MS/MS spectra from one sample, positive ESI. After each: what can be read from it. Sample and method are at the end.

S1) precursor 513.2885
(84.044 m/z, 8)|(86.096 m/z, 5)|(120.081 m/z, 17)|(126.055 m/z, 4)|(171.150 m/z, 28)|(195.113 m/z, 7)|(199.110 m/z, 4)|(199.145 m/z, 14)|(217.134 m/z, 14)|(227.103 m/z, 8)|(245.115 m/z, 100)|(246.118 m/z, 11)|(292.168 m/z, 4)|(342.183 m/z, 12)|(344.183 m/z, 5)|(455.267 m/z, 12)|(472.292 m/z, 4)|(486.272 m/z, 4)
Unassigned. Retention time: 164 s.

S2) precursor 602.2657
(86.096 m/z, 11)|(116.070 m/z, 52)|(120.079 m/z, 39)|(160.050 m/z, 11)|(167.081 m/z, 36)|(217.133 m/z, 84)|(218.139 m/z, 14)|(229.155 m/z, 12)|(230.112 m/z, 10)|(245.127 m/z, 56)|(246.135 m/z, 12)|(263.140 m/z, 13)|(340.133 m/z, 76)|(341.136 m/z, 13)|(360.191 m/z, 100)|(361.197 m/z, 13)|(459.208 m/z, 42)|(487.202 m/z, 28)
C29H40N5O7S+; most likely C29H39N5O7S as [M+H]+. No structure assigned. (p = 0.95). Retention time: 170 s.
Candidates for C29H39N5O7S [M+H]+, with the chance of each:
CSCCC(NC(=O)C1CCC(=O)N1)C(=O)N1CCCC1C(=O)NC(Cc1ccccc1)C(=O)N1CCCC1C(=O)O (in silico) 22%
none of these 78%
Peak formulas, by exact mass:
487.202 C24H31N4O5S+
245.127 C14H17N2O2+
230.112 C9H16N3O4+
229.155 C11H21N2O3+
217.133 C13H17N2O+
167.081 C8H11N2O2+
160.050 C8H6N3O+
120.079 C8H10N+
116.070 C5H10NO2+
86.096 C5H12N+

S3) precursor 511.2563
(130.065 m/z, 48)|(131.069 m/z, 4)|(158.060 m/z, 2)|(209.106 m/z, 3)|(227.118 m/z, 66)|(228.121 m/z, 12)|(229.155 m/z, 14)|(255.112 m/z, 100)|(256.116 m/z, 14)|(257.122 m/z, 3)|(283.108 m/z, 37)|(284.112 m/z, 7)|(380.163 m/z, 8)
C27H35N4O6+; most likely C27H34N4O6 as [M+H]+. No structure assigned. (p = 0.95). Retention time: 181 s.
Peak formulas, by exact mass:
283.108 C16H15N2O3+
255.112 C15H15N2O2+
229.155 C11H21N2O3+
227.118 C14H15N2O+
130.065 C9H8N+

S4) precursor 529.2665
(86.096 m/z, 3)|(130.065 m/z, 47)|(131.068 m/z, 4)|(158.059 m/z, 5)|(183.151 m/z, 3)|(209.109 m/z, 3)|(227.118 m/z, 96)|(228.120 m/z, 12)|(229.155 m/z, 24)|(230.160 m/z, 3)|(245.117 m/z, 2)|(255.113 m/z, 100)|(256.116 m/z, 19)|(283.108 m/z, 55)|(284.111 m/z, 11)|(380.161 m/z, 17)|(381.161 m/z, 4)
The ion is C27H37N4O7+. Another ion of the same compound would help confirm this. (p = 0.94). Retention time: 181 s.
Peak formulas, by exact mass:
283.108 C16H15N2O3+
255.113 C15H15N2O2+
229.155 C11H21N2O3+
227.118 C14H15N2O+
158.059 C10H8NO+
130.065 C9H8N+

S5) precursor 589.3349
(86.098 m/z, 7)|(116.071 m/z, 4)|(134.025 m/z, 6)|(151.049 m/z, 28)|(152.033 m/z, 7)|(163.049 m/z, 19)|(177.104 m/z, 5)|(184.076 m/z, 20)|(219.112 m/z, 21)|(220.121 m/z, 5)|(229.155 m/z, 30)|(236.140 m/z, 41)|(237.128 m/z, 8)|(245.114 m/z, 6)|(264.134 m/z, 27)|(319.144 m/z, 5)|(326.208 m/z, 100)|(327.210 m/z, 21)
C29H45N6O7+; most likely C29H44N6O7 as [M+H]+. No structure assigned. (p = 0.93). Retention time: 181 s.
Peak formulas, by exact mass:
264.134 C13H18N3O3+
236.140 C12H18N3O2+
229.155 C11H21N2O3+
219.112 C12H15N2O2+
184.076 C12H10NO+
163.049 C8H7N2O2+
152.033 C7H6NO3+
151.049 C7H7N2O2+
116.071 C5H10NO2+

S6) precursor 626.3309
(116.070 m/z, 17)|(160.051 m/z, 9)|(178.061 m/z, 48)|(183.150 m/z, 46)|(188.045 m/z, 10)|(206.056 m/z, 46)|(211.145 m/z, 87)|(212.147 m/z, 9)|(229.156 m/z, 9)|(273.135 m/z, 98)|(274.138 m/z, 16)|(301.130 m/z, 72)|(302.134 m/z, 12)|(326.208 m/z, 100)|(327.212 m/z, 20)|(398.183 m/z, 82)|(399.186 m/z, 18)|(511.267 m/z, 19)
C31H44N7O7+; most likely C31H43N7O7 as [M+H]+. No structure assigned. Class: Carboxylic acids and derivatives. (p = 0.96). Retention time: 188 s.
Peak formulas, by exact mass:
398.183 C20H24N5O4+
211.145 C11H19N2O2+
206.056 C9H8N3O3+
188.045 C9H6N3O2+
183.150 C10H19N2O+
178.061 C8H8N3O2+
160.051 C8H6N3O+
116.070 C5H10NO2+

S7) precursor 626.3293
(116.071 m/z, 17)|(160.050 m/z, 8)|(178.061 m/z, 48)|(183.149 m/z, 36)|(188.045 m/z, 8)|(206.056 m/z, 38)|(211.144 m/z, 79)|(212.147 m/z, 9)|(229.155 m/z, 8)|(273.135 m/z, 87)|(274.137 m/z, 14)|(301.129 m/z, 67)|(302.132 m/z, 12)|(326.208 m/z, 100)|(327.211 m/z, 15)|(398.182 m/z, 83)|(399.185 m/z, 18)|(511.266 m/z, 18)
C31H44N7O7+; most likely C31H43N7O7 as [M+H]+. No structure assigned. Class: Carboxylic acids and derivatives. (p = 0.96). Retention time: 189 s.
Peak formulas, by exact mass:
398.182 C20H24N5O4+
229.155 C11H21N2O3+
211.144 C11H19N2O2+
206.056 C9H8N3O3+
188.045 C9H6N3O2+
183.149 C10H19N2O+
178.061 C8H8N3O2+
160.050 C8H6N3O+
116.071 C5H10NO2+

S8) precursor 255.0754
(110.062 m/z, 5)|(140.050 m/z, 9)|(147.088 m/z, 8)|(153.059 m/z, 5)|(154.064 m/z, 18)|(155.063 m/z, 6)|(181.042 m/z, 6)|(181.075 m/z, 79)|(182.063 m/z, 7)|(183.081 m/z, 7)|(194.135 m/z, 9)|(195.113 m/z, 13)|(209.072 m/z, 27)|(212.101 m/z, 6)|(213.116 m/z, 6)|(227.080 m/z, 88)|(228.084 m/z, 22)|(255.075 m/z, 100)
C14H11N2O3+; most likely C14H10N2O3 as [M+H]+. No structure assigned. (p = 0.94). Retention time: 191 s.
Candidates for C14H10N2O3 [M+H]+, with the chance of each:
9H-Pyrido(3,4-b)indole-3-carboxylic acid, 1-acetyl-, CC(=O)c1nc(C(=O)O)cc2c1[nH]c1ccccc12 15%
O=C(O)c1cc2c([nH]c3ccccc32)c(C=CO)n1 (in silico) 10%
none of these 75%
Peak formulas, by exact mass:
255.075 C14H11N2O3+ precursor
227.080 C13H11N2O2+ (loss of CO)
209.072 C13H9N2O+ (loss of CH2O2)
183.081 C13H11O+ (loss of CN2O2)
181.075 C12H9N2+ (loss of C2H2O3)
154.064 C11H8N+
140.050 C10H6N+

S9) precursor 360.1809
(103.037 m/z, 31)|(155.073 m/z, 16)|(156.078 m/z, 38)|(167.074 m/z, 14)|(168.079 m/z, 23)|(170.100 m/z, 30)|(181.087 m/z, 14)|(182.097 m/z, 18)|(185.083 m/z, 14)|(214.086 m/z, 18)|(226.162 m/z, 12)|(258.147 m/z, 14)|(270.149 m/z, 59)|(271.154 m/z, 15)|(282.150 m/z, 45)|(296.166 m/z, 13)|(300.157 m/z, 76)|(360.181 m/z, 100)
C20H26NO5+; most likely C20H25NO5 as [M+H]+. No structure assigned. (p = 0.93). Retention time: 192 s.
Peak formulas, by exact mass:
360.181 C20H26NO5+ precursor
300.157 C18H22NO3+ (loss of C2H4O2)
296.166 C19H22NO2+ (loss of CH2O2 + H2O)
282.150 C18H20NO2+ (loss of C2H6O3)
270.149 C17H20NO2+ (loss of C3H6O3)
258.147 C16H20NO2+
214.086 C13H12NO2+
182.097 C13H12N+
168.079 C12H10N+
103.037 C4H7O3+

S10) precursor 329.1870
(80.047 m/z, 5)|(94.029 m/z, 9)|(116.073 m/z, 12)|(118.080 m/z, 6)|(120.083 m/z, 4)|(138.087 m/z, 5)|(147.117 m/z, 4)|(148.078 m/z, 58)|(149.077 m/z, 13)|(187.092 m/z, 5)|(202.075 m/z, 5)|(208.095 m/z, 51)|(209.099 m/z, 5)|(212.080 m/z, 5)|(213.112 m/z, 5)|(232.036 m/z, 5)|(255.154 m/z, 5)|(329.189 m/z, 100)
Unknown. Retention time: 215 s.

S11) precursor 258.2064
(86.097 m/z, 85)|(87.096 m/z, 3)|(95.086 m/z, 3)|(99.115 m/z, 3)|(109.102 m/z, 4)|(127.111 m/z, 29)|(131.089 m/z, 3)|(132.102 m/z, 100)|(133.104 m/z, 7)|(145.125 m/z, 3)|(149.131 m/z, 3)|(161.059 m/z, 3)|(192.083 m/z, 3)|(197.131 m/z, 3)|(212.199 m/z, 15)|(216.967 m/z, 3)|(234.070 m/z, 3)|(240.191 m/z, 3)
C14H28NO3+; most likely C14H27NO3 as [M+H]+. No structure assigned. Class: Carboxylic acids and derivatives. (p = 0.98). Retention time: 229 s.
Candidates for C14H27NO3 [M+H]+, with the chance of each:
Leu-C8:0, CCCCCCCC(=O)NC(CC(C)C)C(=O)O 14%
3-methyl-2-(octanoylamino)pentanoic acid, CCCCCCCC(=O)NC(C(=O)O)C(C)CC (in silico) 6%
none of these 80%
Peak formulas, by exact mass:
212.199 C13H26NO+ (loss of CH2O2)
132.102 C6H14NO2+
127.111 C8H15O+
109.102 C8H13+
86.097 C5H12N+

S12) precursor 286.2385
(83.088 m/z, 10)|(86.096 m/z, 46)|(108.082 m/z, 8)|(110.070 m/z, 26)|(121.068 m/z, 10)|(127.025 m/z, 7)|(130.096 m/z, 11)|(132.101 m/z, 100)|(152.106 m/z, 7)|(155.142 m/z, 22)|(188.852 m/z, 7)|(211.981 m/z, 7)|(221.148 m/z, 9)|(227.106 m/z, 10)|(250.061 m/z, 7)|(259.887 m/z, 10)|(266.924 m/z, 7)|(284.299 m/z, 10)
C16H32NO3+; most likely C16H31NO3 as [M+H]+. No structure assigned. Class: Carboxylic acids and derivatives. (p = 0.92). Retention time: 273 s.
Candidates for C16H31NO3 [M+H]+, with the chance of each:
Leu-C10:0, CCCCCCCCCC(=O)NC(CC(C)C)C(=O)O 9%
2-(decanoylamino)-3-methylpentanoic acid, CCCCCCCCCC(=O)NC(C(=O)O)C(C)CC (in silico) 8%
none of these 83%
Peak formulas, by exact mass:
155.142 C10H19O+
152.106 C9H14NO+
132.101 C6H14NO2+
108.082 C7H10N+
86.096 C5H12N+

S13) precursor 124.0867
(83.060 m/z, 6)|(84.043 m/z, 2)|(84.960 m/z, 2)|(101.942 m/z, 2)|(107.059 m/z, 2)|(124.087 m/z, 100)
The ion is C6H10N3+. (p = 1.00). Retention time: 347 s.
Peak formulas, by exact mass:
124.087 C6H10N3+ precursor
107.059 C6H7N2+ (loss of NH3)
83.060 C4H7N2+ (loss of C2H3N)

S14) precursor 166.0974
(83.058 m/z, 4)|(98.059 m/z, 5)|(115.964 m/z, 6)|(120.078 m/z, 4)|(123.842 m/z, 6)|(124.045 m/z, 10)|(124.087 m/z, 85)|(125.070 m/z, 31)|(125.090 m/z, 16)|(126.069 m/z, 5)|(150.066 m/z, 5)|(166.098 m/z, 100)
The ion is C8H12N3O+. Class: Organonitrogen compounds. (p = 1.00). Retention time: 422 s.
Peak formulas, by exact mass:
166.098 C8H12N3O+ precursor
150.066 C7H8N3O+ (loss of CH4)
125.070 C6H9N2O+ (loss of C2H3N)
124.087 C6H10N3+ (loss of C2H2O)
98.059 C5H8NO+ (loss of C3H4N2)

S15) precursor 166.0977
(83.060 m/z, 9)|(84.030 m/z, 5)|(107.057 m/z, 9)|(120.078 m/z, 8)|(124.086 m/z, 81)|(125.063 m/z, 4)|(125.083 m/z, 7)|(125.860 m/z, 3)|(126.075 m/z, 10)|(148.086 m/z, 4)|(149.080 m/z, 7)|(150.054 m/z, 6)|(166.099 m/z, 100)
C8H12N3O+; most likely C8H11N3O as [M+H]+. No structure assigned. (p = 0.96). Retention time: 455 s.
Peak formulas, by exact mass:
166.099 C8H12N3O+ precursor
148.086 C8H10N3+ (loss of H2O)
124.086 C6H10N3+ (loss of C2H2O)
83.060 C4H7N2+ (loss of C4H5NO)

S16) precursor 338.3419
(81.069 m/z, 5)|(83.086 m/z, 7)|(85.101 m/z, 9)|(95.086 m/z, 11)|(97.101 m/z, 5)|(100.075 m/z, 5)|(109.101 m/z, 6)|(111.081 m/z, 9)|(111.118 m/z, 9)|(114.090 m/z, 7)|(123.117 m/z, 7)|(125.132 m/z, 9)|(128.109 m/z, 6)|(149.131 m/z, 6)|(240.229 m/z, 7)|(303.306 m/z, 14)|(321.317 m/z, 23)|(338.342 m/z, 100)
C22H43NO, [M+H]+: FA 22:1 amide or an isomer (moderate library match). The chain is known only by its carbons and double bonds. Retention time: 472 s.
Peak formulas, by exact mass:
338.342 C22H44NO+ precursor
321.317 C22H41O+ (loss of NH3)
303.306 C22H39+ (loss of H2O + NH3)
149.131 C11H17+
125.132 C9H17+
123.117 C9H15+
114.090 C6H12NO+
111.118 C8H15+
111.081 C7H11O+
109.101 C8H13+
100.075 C5H10NO+
97.101 C7H13+
95.086 C7H11+
85.101 C6H13+
83.086 C6H11+
81.069 C6H9+

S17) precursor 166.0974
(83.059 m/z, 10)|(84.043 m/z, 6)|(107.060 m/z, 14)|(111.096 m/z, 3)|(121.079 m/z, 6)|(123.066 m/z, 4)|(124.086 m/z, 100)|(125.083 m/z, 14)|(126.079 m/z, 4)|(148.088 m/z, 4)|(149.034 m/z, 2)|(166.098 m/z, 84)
C8H12N3O+; most likely C8H11N3O as [M+H]+. No structure assigned. (p = 0.98). Retention time: 486 s.
Peak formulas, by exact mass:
166.098 C8H12N3O+ precursor
124.086 C6H10N3+ (loss of C2H2O)
107.060 C6H7N2+ (loss of C2H5NO)
84.043 C4H6NO+ (loss of C4H6N2)
83.059 C4H7N2+ (loss of C4H5NO)

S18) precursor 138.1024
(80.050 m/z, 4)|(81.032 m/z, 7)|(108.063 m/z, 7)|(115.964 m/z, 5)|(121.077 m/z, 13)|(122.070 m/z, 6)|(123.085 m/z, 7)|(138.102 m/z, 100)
C7H12N3+; most likely C7H11N3 as [M+H]+. No structure assigned. (p = 0.94). Retention time: 529 s.
Candidates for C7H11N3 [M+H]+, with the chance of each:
3-ethanimidoyl-N-methyl-1H-pyrrol-2-amine, CNc1[nH]ccc1C(C)=N 11%
2-(methylaminomethyl)pyridin-4-amine, CNCc1cc(N)ccn1 4%
none of these 85%
Peak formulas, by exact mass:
138.102 C7H12N3+ precursor
122.070 C6H8N3+ (loss of CH4)
121.077 C7H9N2+ (loss of NH3)
80.050 C5H6N+ (loss of C2H6N2)

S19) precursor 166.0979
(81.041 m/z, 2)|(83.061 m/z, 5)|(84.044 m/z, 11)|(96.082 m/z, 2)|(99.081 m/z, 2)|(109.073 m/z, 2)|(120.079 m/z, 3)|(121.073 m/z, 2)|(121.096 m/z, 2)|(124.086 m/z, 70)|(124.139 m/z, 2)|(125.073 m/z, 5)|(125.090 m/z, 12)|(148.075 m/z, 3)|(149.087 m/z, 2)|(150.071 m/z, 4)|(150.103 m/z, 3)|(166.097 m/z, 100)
C8H12N3O+; most likely C8H11N3O as [M+H]+. No structure assigned. Class: Organonitrogen compounds. (p = 0.95). Retention time: 549 s.
Candidates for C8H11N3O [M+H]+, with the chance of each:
N-(4,6-dimethylpyrimidin-2-yl)acetamide, CC(=O)Nc1nc(C)cc(C)n1 5%
N-(2,5-dimethylpyrimidin-4-yl)acetamide, CC(=O)Nc1nc(C)ncc1C (in silico) 5%
none of these 90%
Peak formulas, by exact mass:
166.097 C8H12N3O+ precursor
124.086 C6H10N3+ (loss of C2H2O)
84.044 C4H6NO+ (loss of C4H6N2)
83.061 C4H7N2+ (loss of C4H5NO)

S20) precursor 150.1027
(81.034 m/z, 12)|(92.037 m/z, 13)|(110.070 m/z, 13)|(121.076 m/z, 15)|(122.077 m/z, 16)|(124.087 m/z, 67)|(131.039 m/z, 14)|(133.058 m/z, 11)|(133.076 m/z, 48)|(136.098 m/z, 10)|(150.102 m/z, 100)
C8H12N3+; most likely C8H11N3 as [M+H]+. No structure assigned. (p = 0.83). Retention time: 551 s.
Candidates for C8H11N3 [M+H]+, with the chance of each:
3,5,8-triazatricyclo[5.2.2.02,6]undeca-2(6),3-diene, c1nc2c([nH]1)C1CCC2CN1 13%
5,6-dihydro-1H-pyrrolo[3,2-c]pyridin-2-ylmethanamine, NCc1cc2c([nH]1)=CCNC=2 6%
1,2,3,4-tetrahydro-2,7-naphthyridin-1-amine, NC1NCCc2ccncc21 5%
none of these 76%
Peak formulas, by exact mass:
150.102 C8H12N3+ precursor
133.076 C8H9N2+ (loss of NH3)
124.087 C6H10N3+ (loss of C2H2)
121.076 C7H9N2+ (loss of CH3N)
110.070 C5H8N3+ (loss of C3H4)

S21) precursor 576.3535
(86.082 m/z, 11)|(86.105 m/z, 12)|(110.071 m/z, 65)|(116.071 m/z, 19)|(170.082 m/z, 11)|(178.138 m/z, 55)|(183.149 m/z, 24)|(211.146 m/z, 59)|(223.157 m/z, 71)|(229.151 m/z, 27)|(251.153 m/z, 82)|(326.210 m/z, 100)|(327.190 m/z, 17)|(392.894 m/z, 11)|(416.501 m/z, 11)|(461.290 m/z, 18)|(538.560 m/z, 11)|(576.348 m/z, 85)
C28H46N7O6+; most likely C28H45N7O6 as [M+H]+. No structure assigned. (p = 0.92). Retention time: 672 s.
Candidates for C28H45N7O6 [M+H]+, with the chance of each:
CC(C)CC(NC(=O)C1CCCN1C(=O)C(CC(C)C)NC(=O)C(N)Cc1cnc[nH]1)C(=O)N1CCCC1C(=O)O 13%
CCC(C)C(NC(=O)C1CCCN1C(=O)C(NC(=O)C(N)Cc1cnc[nH]1)C(C)CC)C(=O)N1CCCC1C(=O)O (in silico) 4%
CCC(C)C(NC(=O)C(N)Cc1cnc[nH]1)C(=O)N1CCCC1C(=O)NC(CC(C)C)C(=O)N1CCCC1C(=O)O (in silico) 3%
none of these 80%
Peak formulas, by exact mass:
576.348 C28H46N7O6+ precursor
251.153 C17H19N2+
211.146 C16H19+
183.149 C10H19N2O+
170.082 C8H12NO3+
116.071 C5H10NO2+
110.071 C5H8N3+

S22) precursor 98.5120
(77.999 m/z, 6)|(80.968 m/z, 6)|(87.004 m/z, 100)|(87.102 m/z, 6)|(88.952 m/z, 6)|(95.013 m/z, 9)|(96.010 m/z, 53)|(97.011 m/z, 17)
No confident match or formula. Retention time: 687 s.

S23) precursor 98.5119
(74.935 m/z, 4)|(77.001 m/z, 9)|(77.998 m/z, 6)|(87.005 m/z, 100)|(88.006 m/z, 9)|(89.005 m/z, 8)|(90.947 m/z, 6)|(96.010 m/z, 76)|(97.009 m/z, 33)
Unknown. Retention time: 695 s.

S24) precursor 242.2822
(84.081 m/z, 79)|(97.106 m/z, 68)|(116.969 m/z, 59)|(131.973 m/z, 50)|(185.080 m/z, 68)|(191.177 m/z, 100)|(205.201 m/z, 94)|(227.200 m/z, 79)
Unknown. Retention time: 700 s.

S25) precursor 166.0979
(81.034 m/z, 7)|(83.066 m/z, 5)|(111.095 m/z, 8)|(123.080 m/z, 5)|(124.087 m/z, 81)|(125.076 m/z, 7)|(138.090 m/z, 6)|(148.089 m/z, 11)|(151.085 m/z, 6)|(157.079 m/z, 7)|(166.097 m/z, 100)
C8H12N3O+; most likely C8H11N3O as [M+H]+. No structure assigned. Class: Organonitrogen compounds. (p = 0.95). Retention time: 705 s.
Candidates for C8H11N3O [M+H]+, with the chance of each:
N-(4,6-dimethylpyrimidin-2-yl)acetamide, CC(=O)Nc1nc(C)cc(C)n1 5%
N-(2,5-dimethylpyrimidin-4-yl)acetamide, CC(=O)Nc1nc(C)ncc1C (in silico) 5%
none of these 90%
Peak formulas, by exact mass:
166.097 C8H12N3O+ precursor
124.087 C6H10N3+ (loss of C2H2O)
81.034 C5H5O+ (loss of C3H7N3)

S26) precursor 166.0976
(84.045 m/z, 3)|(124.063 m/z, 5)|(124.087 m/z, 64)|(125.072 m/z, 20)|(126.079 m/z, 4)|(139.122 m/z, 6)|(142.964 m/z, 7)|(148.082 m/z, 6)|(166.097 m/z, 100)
The ion is C8H12N3O+. (p = 1.00). Retention time: 706 s.
Peak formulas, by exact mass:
166.097 C8H12N3O+ precursor
124.087 C6H10N3+ (loss of C2H2O)
84.045 C4H6NO+ (loss of C4H6N2)

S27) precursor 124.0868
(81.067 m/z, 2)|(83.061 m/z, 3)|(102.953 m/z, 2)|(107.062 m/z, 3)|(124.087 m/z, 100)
The ion is C6H10N3+. (p = 1.00). Retention time: 710 s.
Peak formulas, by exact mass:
124.087 C6H10N3+ precursor
107.062 C6H7N2+ (loss of NH3)
83.061 C4H7N2+ (loss of C2H3N)

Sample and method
Study organism: Escherichia coli
MS platform: maXis 4G
Preparation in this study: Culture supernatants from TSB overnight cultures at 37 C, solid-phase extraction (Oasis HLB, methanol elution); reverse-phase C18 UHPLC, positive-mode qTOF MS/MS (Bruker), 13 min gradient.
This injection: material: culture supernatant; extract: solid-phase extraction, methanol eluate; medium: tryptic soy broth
Title: AMG Bloom Attack
Keywords: bacteria, cultures, bloom
Repository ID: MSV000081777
